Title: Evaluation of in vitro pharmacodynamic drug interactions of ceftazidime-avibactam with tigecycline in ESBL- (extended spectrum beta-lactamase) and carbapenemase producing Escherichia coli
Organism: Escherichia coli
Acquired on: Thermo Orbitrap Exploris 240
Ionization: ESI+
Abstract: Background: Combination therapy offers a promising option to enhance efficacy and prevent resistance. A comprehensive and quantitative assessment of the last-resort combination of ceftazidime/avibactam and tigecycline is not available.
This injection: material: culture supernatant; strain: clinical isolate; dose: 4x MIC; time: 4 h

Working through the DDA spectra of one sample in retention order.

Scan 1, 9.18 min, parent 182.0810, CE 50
[91.054]=591 = C7H7+ loss of C2H5NO3
[95.049]=265 = C6H7O+ loss of C3H5NO2
[95.061]=118
[109.076]=243
[119.049]=556 = C8H7O+ loss of CH5NO2
[123.044]=779 = C7H7O2+ loss of C2H5NO
[136.076]=999 = C8H10NO+ loss of CH2O2
[147.044]=146 = C9H7O2+ loss of H2O + NH3
[165.055]=211 = C9H9O3+ loss of NH3
Result: Level 2: Tyrosine | C9H11NO3 | [M+H]+ | NC(Cc1ccc(O)cc1)C(=O)O. Belongs to Organic acids and derivatives / Carboxylic acids and derivatives.

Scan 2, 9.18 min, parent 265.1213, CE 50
[50.073]=73
[55.054]=168 = C4H7+
[56.049]=268 = C3H6N+
[72.081]=999 = C4H10N+
[74.024]=549 = C2H4NO2+
[77.022]=94
[84.044]=463 = C4H6NO+
[110.071]=754
[130.050]=198 = C5H8NO3+
[147.904]=69
[156.076]=177
[168.048]=509 = C8H10NOS+ loss of C2H11NO3
[176.083]=163
[193.189]=77
[201.125]=78
[221.103]=151
[254.209]=78
Result: Ion C10H21N2O4S+, likely [M+H]+ of C10H20N2O4S; structure open. Likely class: Carboxylic acids and derivatives. Confidence 0.96.
Possible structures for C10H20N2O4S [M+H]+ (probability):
  CC(C)C(N)C(=O)NC(CC[S+](C)[O-])C(=O)O (35%)
  other (65%)

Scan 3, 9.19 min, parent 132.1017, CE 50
[41.039]=35
[44.049]=96 = C2H6N+ loss of C4H8O2
[57.033]=32
[58.065]=34
[68.049]=297 = C4H6N+ loss of C2H8O2
[69.070]=44 = C5H9+ loss of CH5NO2
[86.060]=999 = C4H8NO+ loss of C2H6O
[86.096]=860 = C5H12N+ loss of CH2O2
Result: The ion is C6H14NO2+. Likely class: Carboxylic acids and derivatives. Possibly formed in the source. Confidence 1.00.

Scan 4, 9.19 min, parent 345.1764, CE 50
[70.065]=999 = C4H8N+
[74.060]=92 = C3H8NO+
[127.086]=66 = C6H11N2O+
[155.082]=53 = C7H11N2O2+
[187.108]=266 = C8H15N2O3+
[244.129]=33
Result: Ion C14H25N4O6+, likely [M+H]+ of C14H24N4O6; structure open. Likely class: Polypeptides. Confidence 1.00.
Possible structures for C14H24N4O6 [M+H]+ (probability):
  CC(NC(=O)C1CCCN1C(=O)CNC(=O)C(N)C(C)O)C(=O)O (in silico) (18%)
  other (82%)

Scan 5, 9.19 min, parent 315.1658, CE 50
[70.065]=999 = C4H8N+
[127.087]=95 = C6H11N2O+
[141.102]=69 = C7H13N2O+
[155.083]=61
[187.109]=144
[271.954]=31
Result: Ion C13H23N4O5+, likely [M+H]+ of C13H22N4O5; structure open. Likely class: Polypeptides. Confidence 0.99.
Possible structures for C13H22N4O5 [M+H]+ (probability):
  CC(N)C(=O)NCC(=O)N1CCCC1C(=O)NC(C)C(=O)O (in silico) (21%)
  other (79%)

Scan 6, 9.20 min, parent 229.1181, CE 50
[70.065]=999 = C4H8N+
[137.107]=69 = C8H13N2+ loss of C2H4O4
[183.113]=65 = C9H15N2O2+ loss of CH2O2
Result: Ion C10H17N2O4+, likely [M+H]+ of C10H16N2O4; structure open. Likely class: Carboxylic acids and derivatives. Confidence 0.94.

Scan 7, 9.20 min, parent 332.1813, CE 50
[58.065]=361 = C3H8N+
[69.070]=43 = C5H9+
[72.081]=73 = C4H10N+
[84.044]=117 = C4H6NO+
[84.081]=47 = C5H10N+
[86.096]=613 = C5H12N+
[90.055]=63 = C3H8NO2+
[91.054]=999 = C7H7+
[102.055]=44 = C4H8NO2+
[201.088]=95 = C8H13N2O4+
[215.139]=67 = C10H19N2O3+
[240.269]=261
Result: Ion C14H26N3O6+, likely [M+H]+ of C14H25N3O6; structure open. Likely class: Polypeptides. Confidence 0.97.
Possible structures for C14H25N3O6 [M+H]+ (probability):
  Ile-Ala-Glu, CCC(C)C(N)C(=O)NC(C)C(=O)NC(CCC(=O)O)C(=O)O (27%)
  Ala-Ile-Glu, CCC(C)C(NC(=O)C(C)N)C(=O)NC(CCC(=O)O)C(=O)O (13%)
  other (60%)

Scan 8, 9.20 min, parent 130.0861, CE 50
[56.050]=90 = C3H6N+ loss of C3H6O2
[70.065]=46 = C4H8N+ loss of C2H4O2
[84.044]=645 = C4H6NO+ loss of C2H6O
[84.081]=999 = C5H10N+ loss of CH2O2
[130.086]=248 = C6H12NO2+ (precursor)
Result: The ion is C6H12NO2+. Likely class: Carboxylic acids and derivatives. Possibly formed in the source. Confidence 1.00.
